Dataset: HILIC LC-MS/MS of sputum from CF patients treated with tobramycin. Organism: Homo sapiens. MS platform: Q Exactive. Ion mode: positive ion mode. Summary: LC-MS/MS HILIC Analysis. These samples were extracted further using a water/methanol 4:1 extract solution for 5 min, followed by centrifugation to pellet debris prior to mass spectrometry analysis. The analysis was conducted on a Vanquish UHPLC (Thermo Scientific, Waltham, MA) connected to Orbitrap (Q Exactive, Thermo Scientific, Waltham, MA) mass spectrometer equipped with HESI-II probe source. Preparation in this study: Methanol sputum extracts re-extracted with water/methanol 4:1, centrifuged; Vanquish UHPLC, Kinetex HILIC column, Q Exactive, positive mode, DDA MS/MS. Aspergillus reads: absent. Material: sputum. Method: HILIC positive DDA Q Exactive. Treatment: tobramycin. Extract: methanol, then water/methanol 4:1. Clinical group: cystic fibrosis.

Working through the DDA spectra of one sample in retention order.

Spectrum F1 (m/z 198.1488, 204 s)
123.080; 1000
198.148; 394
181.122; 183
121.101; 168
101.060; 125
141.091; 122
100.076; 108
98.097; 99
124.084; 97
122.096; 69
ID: Ion formula C11H20NO2+; adduct and structure open.
Fragment ions: 198.148 C11H20NO2+ precursor; 181.122 C11H17O2+ (loss of NH3); 141.091 C8H13O2+ (loss of C3H7N); 123.080 C8H11O+ (loss of C3H9NO); 122.096 C8H12N+ (loss of C3H8O2); 121.101 C9H13+ (loss of C2H7NO2); 101.060 C5H9O2+ (loss of C6H11N); 100.076 C5H10NO+ (loss of C6H10O); 98.097 C6H12N+

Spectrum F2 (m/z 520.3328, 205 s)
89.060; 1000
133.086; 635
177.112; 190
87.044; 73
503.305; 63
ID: [M+NH4]+, C22H46O12, OCCOCCOCCOCCOCCOCCOCCOCCOCCOCCOCCO, undecaethylene glycol [level 2]. Belongs to Organic oxygen compounds > Organooxygen compounds.
Fragment ions: 503.305 C22H47O12+ (loss of NH3); 177.112 C8H17O4+ from *CCOCCOCCOCCO; 133.086 C6H13O3+ from *CCOCCOCCO; 89.060 C4H9O2+ from *CCOCCO; 87.044 C4H7O2+

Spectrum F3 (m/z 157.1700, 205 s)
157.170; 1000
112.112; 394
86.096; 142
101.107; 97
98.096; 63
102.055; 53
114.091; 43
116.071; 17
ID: Ion formula C9H21N2+; adduct and structure open.
Fragment ions: 157.170 C9H21N2+ precursor; 112.112 C7H14N+ (loss of C2H7N); 101.107 C5H13N2+ (loss of C4H8); 98.096 C6H12N+ (loss of C3H9N); 86.096 C5H12N+ (loss of C4H9N)

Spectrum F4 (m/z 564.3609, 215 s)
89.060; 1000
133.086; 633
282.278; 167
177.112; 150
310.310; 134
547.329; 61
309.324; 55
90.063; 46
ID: [M+NH4]+ of C24H50O13. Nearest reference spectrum dodecaethylene glycol, OCCOCCOCCOCCOCCOCCOCCOCCOCCOCCOCCOCCO; the fit is partial, so an isomer is as likely. Belongs to Organic oxygen compounds > Organooxygen compounds.
Fragment ions: 177.112 C8H17O4+; 133.086 C6H13O3+; 89.060 C4H9O2+

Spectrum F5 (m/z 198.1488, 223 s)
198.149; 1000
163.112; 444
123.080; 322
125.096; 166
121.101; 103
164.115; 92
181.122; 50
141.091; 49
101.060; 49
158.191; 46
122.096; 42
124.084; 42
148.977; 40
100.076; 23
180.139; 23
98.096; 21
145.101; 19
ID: Ion formula C11H20NO2+; adduct and structure open.
Fragment ions: 198.149 C11H20NO2+ precursor; 181.122 C11H17O2+ (loss of NH3); 180.139 C11H18NO+ (loss of H2O); 163.112 C11H15O+ (loss of H2O + NH3); 145.101 C11H13+ (loss of 2 H2O + NH3); 141.091 C8H13O2+ (loss of C3H7N); 125.096 C8H13O+ (loss of C3H7NO); 123.080 C8H11O+ (loss of C3H9NO); 122.096 C8H12N+ (loss of C3H8O2); 121.101 C9H13+ (loss of C2H7NO2); 101.060 C5H9O2+ (loss of C6H11N); 100.076 C5H10NO+ (loss of C6H10O); 98.096 C6H12N+

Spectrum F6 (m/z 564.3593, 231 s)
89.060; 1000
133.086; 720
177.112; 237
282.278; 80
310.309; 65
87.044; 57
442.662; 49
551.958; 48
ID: Best structure, with high confidence: dodecaethylene glycol, OCCOCCOCCOCCOCCOCCOCCOCCOCCOCCOCCOCCO (C24H50O13, [M+NH4]+). Class: Organooxygen compounds.
Fragment ions: 310.309 C20H40NO+; 177.112 C8H17O4+ from *CCOCCOCCOCCO; 133.086 C6H13O3+ from *CCOCCOCCO; 89.060 C4H9O2+ from *CCOCCO; 87.044 C4H7O2+
Possible structures for C24H50O13 [M+NH4]+ (probability): dodecaethylene glycol, OCCOCCOCCOCCOCCOCCOCCOCCOCCOCCOCCOCCO (0.95); none of these (0.05)

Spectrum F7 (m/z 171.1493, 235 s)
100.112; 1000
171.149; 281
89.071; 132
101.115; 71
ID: Likely formula C9H18N2O ([M+H]+, ion C9H19N2O+).
Fragment ions: 171.149 C9H19N2O+ precursor; 100.112 C6H14N+ (loss of C3H5NO); 89.071 C3H9N2O+ (loss of C6H10)
Possible structures for C9H18N2O [M+H]+ (probability): 2-amino-N-cyclohexylpropanamide, CC(N)C(=O)NC1CCCCC1 (0.11); 1-Cyclohexyl-3-ethylurea, CCNC(=O)NC1CCCCC1 (0.11); none of these (0.78)

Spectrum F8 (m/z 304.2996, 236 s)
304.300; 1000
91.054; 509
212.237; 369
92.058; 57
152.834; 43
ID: [M]+ of C21H38N: Benzododecinium, CCCCCCCCCCCC[N+](C)(C)Cc1ccccc1, or an isomer much like it. Class: Benzene and substituted derivatives.
Fragment ions: 304.300 C21H38N+ precursor; 212.237 C14H30N+ (loss of C7H8); 91.054 C7H7+
Possible structures for C21H38N [M]+ (probability): Benzododecinium, CCCCCCCCCCCC[N+](C)(C)Cc1ccccc1 (0.97); none of these (0.03)

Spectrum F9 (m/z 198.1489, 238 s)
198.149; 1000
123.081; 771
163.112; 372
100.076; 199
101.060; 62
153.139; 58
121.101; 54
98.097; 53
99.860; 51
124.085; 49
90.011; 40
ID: Ion formula C11H20NO2+; adduct and structure open.
Fragment ions: 198.149 C11H20NO2+ precursor; 163.112 C11H15O+ (loss of H2O + NH3); 123.081 C8H11O+ (loss of C3H9NO); 121.101 C9H13+ (loss of C2H7NO2); 101.060 C5H9O2+ (loss of C6H11N); 100.076 C5H10NO+ (loss of C6H10O); 98.097 C6H12N+

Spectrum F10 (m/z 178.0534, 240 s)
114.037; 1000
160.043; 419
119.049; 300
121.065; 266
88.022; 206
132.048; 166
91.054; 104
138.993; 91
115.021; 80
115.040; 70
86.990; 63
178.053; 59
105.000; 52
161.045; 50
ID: Ion formula C6H12NO3S+; adduct and structure open. This ion alone may not settle the call.
Fragment ions: 178.053 C6H12NO3S+ precursor; 160.043 C6H10NO2S+ (loss of H2O); 132.048 C5H10NOS+ (loss of CH2O2); 115.021 C5H7OS+ (loss of CH5NO2); 114.037 C5H8NS+ (loss of CH2O2 + H2O); 105.000 C3H5O2S+ (loss of C3H7NO); 88.022 C3H6NS+ (loss of C3H6O3); 86.990 C3H3OS+ (loss of C3H9NO2)

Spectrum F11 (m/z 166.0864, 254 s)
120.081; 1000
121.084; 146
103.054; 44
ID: Putatively Phenylalanine (C9H11NO2, [M+H]+): NC(Cc1ccccc1)C(=O)O. Compound class: Organic acids and derivatives > Carboxylic acids and derivatives.
Fragment ions: 120.081 C8H10N+ (loss of CH2O2); 103.054 C8H7+ (loss of CH5NO2)

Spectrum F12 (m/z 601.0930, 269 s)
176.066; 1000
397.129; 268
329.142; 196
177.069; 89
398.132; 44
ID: Unknown.

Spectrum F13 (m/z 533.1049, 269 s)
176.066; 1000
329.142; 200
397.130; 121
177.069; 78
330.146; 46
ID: Not annotated.

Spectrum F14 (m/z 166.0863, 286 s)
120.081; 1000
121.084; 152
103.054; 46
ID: Best structure, with high confidence: Phenylalanine, NC(Cc1ccccc1)C(=O)O (C9H11NO2, [M+H]+). Class: Carboxylic acids and derivatives.
Fragment ions: 120.081 C8H10N+ phenylalanine immonium; 103.054 C8H7+ (loss of CH5NO2)
Possible structures for C9H11NO2 [M+H]+ (probability): Phenylalanine, NC(Cc1ccccc1)C(=O)O (0.92); none of these (0.08)

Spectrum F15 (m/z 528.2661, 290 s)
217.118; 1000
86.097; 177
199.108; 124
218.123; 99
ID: No annotation.

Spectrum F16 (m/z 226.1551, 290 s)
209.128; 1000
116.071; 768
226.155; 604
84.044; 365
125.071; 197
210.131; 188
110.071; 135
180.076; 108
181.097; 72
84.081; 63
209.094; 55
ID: Ion formula C11H20N3O2+; adduct and structure open.
Fragment ions: 226.155 C11H20N3O2+ precursor; 209.128 C11H17N2O2+ (loss of NH3); 181.097 C9H13N2O2+ (loss of C2H7N); 125.071 C6H9N2O+; 116.071 C5H10NO2+; 110.071 C5H8N3+; 84.081 C5H10N+; 84.044 C4H6NO+

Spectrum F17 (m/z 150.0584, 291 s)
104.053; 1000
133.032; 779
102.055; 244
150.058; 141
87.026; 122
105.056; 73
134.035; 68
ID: Best structure, with high confidence: Methionine, CSCCC(N)C(=O)O (C5H11NO2S, [M+H]+). Class: Carboxylic acids and derivatives.
Fragment ions: 150.058 C5H12NO2S+ precursor; 133.032 C5H9O2S+ (loss of NH3); 104.053 C4H10NS+ (loss of CH2O2); 102.055 C4H8NO2+ (loss of CH4S); 87.026 C4H7S+ (loss of CH5NO2)
Possible structures for C5H11NO2S [M+H]+ (probability): Methionine, CSCCC(N)C(=O)O (0.91); none of these (0.09)

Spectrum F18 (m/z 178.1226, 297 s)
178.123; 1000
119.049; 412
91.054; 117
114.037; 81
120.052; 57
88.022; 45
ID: Ion formula C11H16NO+; adduct and structure open.
Fragment ions: 178.123 C11H16NO+ precursor; 119.049 C8H7O+ (loss of C3H9N); 91.054 C7H7+ (loss of C4H9NO)

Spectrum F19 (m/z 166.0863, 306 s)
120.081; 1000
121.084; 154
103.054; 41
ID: Phenylalanine, C9H11NO2, [M+H]+, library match (level 2). SMILES NC(Cc1ccccc1)C(=O)O. Compound class: Organic acids and derivatives > Carboxylic acids and derivatives.
Fragment ions: 120.081 C8H10N+ (loss of CH2O2); 103.054 C8H7+ (loss of CH5NO2)

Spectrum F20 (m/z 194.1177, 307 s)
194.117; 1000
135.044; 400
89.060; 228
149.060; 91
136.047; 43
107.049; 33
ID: Ion formula C11H16NO2+; adduct and structure open.
Fragment ions: 194.117 C11H16NO2+ precursor; 149.060 C9H9O2+ (loss of C2H7N); 135.044 C8H7O2+ (loss of C3H9N); 107.049 C7H7O+ (loss of C4H9NO)

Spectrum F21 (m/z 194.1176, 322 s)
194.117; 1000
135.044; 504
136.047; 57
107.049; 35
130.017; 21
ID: Ion formula C11H16NO2+; adduct and structure open.
Fragment ions: 194.117 C11H16NO2+ precursor; 135.044 C8H7O2+ (loss of C3H9N); 107.049 C7H7O+ (loss of C4H9NO)

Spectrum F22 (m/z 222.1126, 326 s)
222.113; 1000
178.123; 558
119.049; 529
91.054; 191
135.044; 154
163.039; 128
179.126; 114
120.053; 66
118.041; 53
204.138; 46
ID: Ion formula C12H16NO3+; adduct and structure open.
Fragment ions: 222.113 C12H16NO3+ precursor; 178.123 C11H16NO+ (loss of CO2); 163.039 C9H7O3+ (loss of C3H9N); 135.044 C8H7O2+ (loss of C4H9NO); 119.049 C8H7O+; 91.054 C7H7+

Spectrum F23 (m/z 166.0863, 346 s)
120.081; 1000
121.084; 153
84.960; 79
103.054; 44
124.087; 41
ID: Neutral formula C9H11NO2 ([M+H]+); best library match Phenylalanine, SMILES c1ccc(CC(N)C(=O)O)cc1. Compound class: Organic acids and derivatives / Carboxylic acids and derivatives.
Fragment ions: 120.081 C8H10N+ (loss of CH2O2); 103.054 C8H7+ (loss of CH5NO2)

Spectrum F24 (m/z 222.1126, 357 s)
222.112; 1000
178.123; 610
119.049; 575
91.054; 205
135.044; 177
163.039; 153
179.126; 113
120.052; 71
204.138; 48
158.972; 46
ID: Ion formula C12H16NO3+; adduct and structure open.
Fragment ions: 222.112 C12H16NO3+ precursor; 178.123 C11H16NO+ (loss of CO2); 163.039 C9H7O3+ (loss of C3H9N); 135.044 C8H7O2+ (loss of C4H9NO); 119.049 C8H7O+; 91.054 C7H7+

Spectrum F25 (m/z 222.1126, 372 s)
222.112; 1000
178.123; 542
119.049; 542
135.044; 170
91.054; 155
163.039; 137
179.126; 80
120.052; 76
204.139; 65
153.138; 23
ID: Ion formula C12H16NO3+; adduct and structure open.
Fragment ions: 222.112 C12H16NO3+ precursor; 178.123 C11H16NO+ (loss of CO2); 163.039 C9H7O3+ (loss of C3H9N); 135.044 C8H7O2+ (loss of C4H9NO); 119.049 C8H7O+; 91.054 C7H7+
